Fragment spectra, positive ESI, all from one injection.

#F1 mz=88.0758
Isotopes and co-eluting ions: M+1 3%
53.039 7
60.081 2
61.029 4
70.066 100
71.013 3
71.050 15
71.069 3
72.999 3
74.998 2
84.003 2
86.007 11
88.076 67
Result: Likely formula C4H9NO ([M+H]+, ion C4H10NO+). Elutes at 9.3 min. CE 30.
Peak formulas, by exact mass: 53.039 = C4H5+; 70.066 = C4H8N+; 71.050 = C4H7O+; 88.076 = C4H10NO+ (precursor)

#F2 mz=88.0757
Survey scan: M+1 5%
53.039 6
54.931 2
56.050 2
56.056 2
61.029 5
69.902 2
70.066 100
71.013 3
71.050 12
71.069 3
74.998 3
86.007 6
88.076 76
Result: Likely formula C4H9NO ([M+H]+, ion C4H10NO+). Elutes at 9.8 min. CE 30.
Peak formulas, by exact mass: 53.039 = C4H5+; 70.066 = C4H8N+; 71.050 = C4H7O+; 88.076 = C4H10NO+ (precursor)
Chance of each structure for C4H9NO [M+H]+: 3-iminobutan-2-ol, CC(=N)C(C)O: 13%; 4-iminobutan-2-ol, CC(O)CC=N: 8%; 4-iminobutan-1-ol, N=CCCCO: 5%; other: 74%

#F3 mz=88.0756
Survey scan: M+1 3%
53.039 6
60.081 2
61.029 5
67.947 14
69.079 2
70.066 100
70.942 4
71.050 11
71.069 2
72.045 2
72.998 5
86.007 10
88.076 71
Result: Likely formula C4H9NO ([M+H]+, ion C4H10NO+). Elutes at 9.6 min. CE 30.
Peak formulas, by exact mass: 53.039 = C4H5+; 70.066 = C4H8N+; 71.050 = C4H7O+; 88.076 = C4H10NO+ (precursor)
Chance of each structure for C4H9NO [M+H]+: 3-iminobutan-2-ol, CC(=N)C(C)O: 13%; 4-iminobutan-2-ol, CC(O)CC=N: 8%; 4-iminobutan-1-ol, N=CCCCO: 5%; other: 74%

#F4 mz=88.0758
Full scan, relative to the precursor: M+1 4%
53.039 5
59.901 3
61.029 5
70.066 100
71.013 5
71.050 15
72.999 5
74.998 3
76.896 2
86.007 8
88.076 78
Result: Likely formula C4H9NO ([M+H]+, ion C4H10NO+). Elutes at 10.1 min. CE 30.
Peak formulas, by exact mass: 53.039 = C4H5+; 70.066 = C4H8N+; 71.050 = C4H7O+; 88.076 = C4H10NO+ (precursor)
Chance of each structure for C4H9NO [M+H]+: 3-iminobutan-2-ol, CC(=N)C(C)O: 13%; 4-iminobutan-2-ol, CC(O)CC=N: 8%; 4-iminobutan-1-ol, N=CCCCO: 5%; other: 74%

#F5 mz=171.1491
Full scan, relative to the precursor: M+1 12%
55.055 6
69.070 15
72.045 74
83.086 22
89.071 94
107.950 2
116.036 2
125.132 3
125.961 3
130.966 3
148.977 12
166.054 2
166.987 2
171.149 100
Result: Likely formula C9H18N2O ([M+H]+, ion C9H19N2O+). Elutes at 10.9 min. CE 30.
Peak formulas, by exact mass: 55.055 = C4H7+; 69.070 = C5H9+; 72.045 = C3H6NO+; 83.086 = C6H11+; 89.071 = C3H9N2O+; 171.149 = C9H19N2O+ (precursor)
Chance of each structure for C9H18N2O [M+H]+: 3-Cyclohexyl-1,1-dimethylurea, CN(C)C(=O)NC1CCCCC1: 28%; other: 72%

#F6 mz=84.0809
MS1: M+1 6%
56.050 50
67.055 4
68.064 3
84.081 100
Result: The ion is C5H10N+. Elutes at 10.8 min. CE 30.
Peak formulas, by exact mass: 56.050 = C3H6N+; 67.055 = C5H7+; 84.081 = C5H10N+ (precursor)
Chance of each structure for C5H9N [M+H]+: Pentanenitrile, CCCCC#N: 33%; 2-Methylbutyronitrile, CCC(C)C#N: 6%; N-ethylcyclopropen-1-amine, CCNC1=CC1: 3%; other: 58%

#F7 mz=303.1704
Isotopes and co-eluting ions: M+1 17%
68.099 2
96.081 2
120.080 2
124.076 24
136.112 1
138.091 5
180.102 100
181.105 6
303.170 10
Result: Tentative composition C17H23N2O3+. Elutes at 9.2 min. CE 30.
Peak formulas, by exact mass: 124.076 = C7H10NO+; 138.091 = C8H12NO+; 180.102 = C10H14NO2+; 303.170 = C17H23N2O3+ (precursor)

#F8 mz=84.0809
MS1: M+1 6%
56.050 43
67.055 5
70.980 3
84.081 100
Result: The ion is C5H10N+. Elutes at 10.6 min. CE 30.
Peak formulas, by exact mass: 56.050 = C3H6N+; 67.055 = C5H7+; 84.081 = C5H10N+ (precursor)
Chance of each structure for C5H9N [M+H]+: 1,2,3,6-Tetrahydropyridine, C1=CCNCC1: 26%; 2-ethylidenecyclopropan-1-amine, CC=C1CC1N: 6%; 2-Methylbutyronitrile, CCC(C)C#N: 6%; other: 62%

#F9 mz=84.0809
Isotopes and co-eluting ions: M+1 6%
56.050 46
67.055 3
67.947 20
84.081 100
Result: The ion is C5H10N+. Elutes at 9.5 min. CE 30.
Peak formulas, by exact mass: 56.050 = C3H6N+; 67.055 = C5H7+; 84.081 = C5H10N+ (precursor)

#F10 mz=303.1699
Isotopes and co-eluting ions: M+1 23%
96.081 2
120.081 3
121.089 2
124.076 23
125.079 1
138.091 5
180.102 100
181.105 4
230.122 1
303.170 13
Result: Tentative composition C17H23N2O3+. Elutes at 9.5 min. CE 30.
Peak formulas, by exact mass: 124.076 = C7H10NO+; 138.091 = C8H12NO+; 180.102 = C10H14NO2+; 303.170 = C17H23N2O3+ (precursor)

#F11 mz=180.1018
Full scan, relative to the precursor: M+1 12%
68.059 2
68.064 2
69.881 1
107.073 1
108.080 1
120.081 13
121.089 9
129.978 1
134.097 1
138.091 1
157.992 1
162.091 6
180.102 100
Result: The ion is C10H14NO2+. Elutes at 10.1 min. CE 30.
Peak formulas, by exact mass: 108.080 = C7H10N+; 120.081 = C8H10N+; 121.089 = C8H11N+•; 134.097 = C9H12N+; 138.091 = C8H12NO+; 162.091 = C10H12NO+; 180.102 = C10H14NO2+ (precursor)

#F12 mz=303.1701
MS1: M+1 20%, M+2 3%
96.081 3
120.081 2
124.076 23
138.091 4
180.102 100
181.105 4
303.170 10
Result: Tentative composition C17H23N2O3+. Elutes at 10.7 min. CE 30.
Peak formulas, by exact mass: 124.076 = C7H10NO+; 138.091 = C8H12NO+; 180.102 = C10H14NO2+; 303.170 = C17H23N2O3+ (precursor)

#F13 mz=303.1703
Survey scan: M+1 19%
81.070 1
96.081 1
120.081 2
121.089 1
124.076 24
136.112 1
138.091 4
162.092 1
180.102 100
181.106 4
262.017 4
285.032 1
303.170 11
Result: Tentative composition C17H23N2O3+. Elutes at 9.8 min. CE 30.
Peak formulas, by exact mass: 124.076 = C7H10NO+; 180.102 = C10H14NO2+; 303.170 = C17H23N2O3+ (precursor)

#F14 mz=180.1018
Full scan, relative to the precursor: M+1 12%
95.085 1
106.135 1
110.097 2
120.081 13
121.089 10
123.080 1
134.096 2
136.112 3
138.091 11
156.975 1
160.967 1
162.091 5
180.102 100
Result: The ion is C10H14NO2+. Elutes at 9.2 min. CE 30.
Peak formulas, by exact mass: 95.085 = C7H11+; 110.097 = C7H12N+; 120.081 = C8H10N+; 121.089 = C8H11N+•; 123.080 = C8H11O+; 134.096 = C9H12N+; 136.112 = C9H14N+; 138.091 = C8H12NO+; 162.091 = C10H12NO+; 180.102 = C10H14NO2+ (precursor)

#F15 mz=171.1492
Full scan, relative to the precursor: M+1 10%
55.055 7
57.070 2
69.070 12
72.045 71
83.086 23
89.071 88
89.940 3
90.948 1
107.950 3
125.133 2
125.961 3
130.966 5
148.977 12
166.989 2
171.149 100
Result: Likely formula C9H18N2O ([M+H]+, ion C9H19N2O+). Elutes at 9.6 min. CE 30.
Peak formulas, by exact mass: 55.055 = C4H7+; 69.070 = C5H9+; 72.045 = C3H6NO+; 83.086 = C6H11+; 89.071 = C3H9N2O+; 171.149 = C9H19N2O+ (precursor)
Chance of each structure for C9H18N2O [M+H]+: 3-Cyclohexyl-1,1-dimethylurea, CN(C)C(=O)NC1CCCCC1: 28%; other: 72%

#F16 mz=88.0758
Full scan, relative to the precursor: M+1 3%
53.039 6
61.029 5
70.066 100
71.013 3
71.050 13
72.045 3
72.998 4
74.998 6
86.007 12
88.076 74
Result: Likely formula C4H9NO ([M+H]+, ion C4H10NO+). Elutes at 10.8 min. CE 30.
Peak formulas, by exact mass: 53.039 = C4H5+; 70.066 = C4H8N+; 71.050 = C4H7O+; 88.076 = C4H10NO+ (precursor)

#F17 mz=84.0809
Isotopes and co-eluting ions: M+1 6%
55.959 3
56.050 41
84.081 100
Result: The ion is C5H10N+. Elutes at 9.3 min. CE 30.
Peak formulas, by exact mass: 56.050 = C3H6N+; 84.081 = C5H10N+ (precursor)
Chance of each structure for C5H9N [M+H]+: Pentanenitrile, CCCCC#N: 10%; 2-Methylbutyronitrile, CCC(C)C#N: 5%; other: 85%

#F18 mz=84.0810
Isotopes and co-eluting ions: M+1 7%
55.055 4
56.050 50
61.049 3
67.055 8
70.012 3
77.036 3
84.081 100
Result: The ion is C5H10N+. Elutes at 10.0 min. CE 30.
Peak formulas, by exact mass: 55.055 = C4H7+; 56.050 = C3H6N+; 67.055 = C5H7+; 84.081 = C5H10N+ (precursor)
Chance of each structure: Prolinol, OCC1CCCN1 as [M+H-H2O]+: 21%; piperidin-3-ol, OC1CCCNC1 as [M+H-H2O]+: 10%; Tetrahydropyridine, C1=CNCCC1 as [M+H]+: 5%; other: 64%

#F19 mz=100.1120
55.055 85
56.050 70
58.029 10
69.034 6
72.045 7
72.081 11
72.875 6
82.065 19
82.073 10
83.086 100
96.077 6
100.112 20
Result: The ion is C6H14N+. Likely class: Organonitrogen compounds. Possibly formed in the source. Elutes at 9.8 min. CE 30.
Peak formulas, by exact mass: 55.055 = C4H7+; 56.050 = C3H6N+; 72.081 = C4H10N+; 83.086 = C6H11+; 100.112 = C6H14N+ (precursor)

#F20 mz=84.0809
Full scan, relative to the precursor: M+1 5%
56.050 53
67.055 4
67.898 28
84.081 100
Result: The ion is C5H10N+. Elutes at 9.8 min. CE 30.
Peak formulas, by exact mass: 56.050 = C3H6N+; 67.055 = C5H7+; 84.081 = C5H10N+ (precursor)
Chance of each structure: Prolinol, OCC1CCCN1 as [M+H-H2O]+: 11%; Tetrahydropyridine, C1=CNCCC1 as [M+H]+: 3%; piperidin-4-ol, OC1CCNCC1 as [M+H-H2O]+: 3%; other: 83%

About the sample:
Mass spectrometer: Thermo Scientific Q Exactive Plus
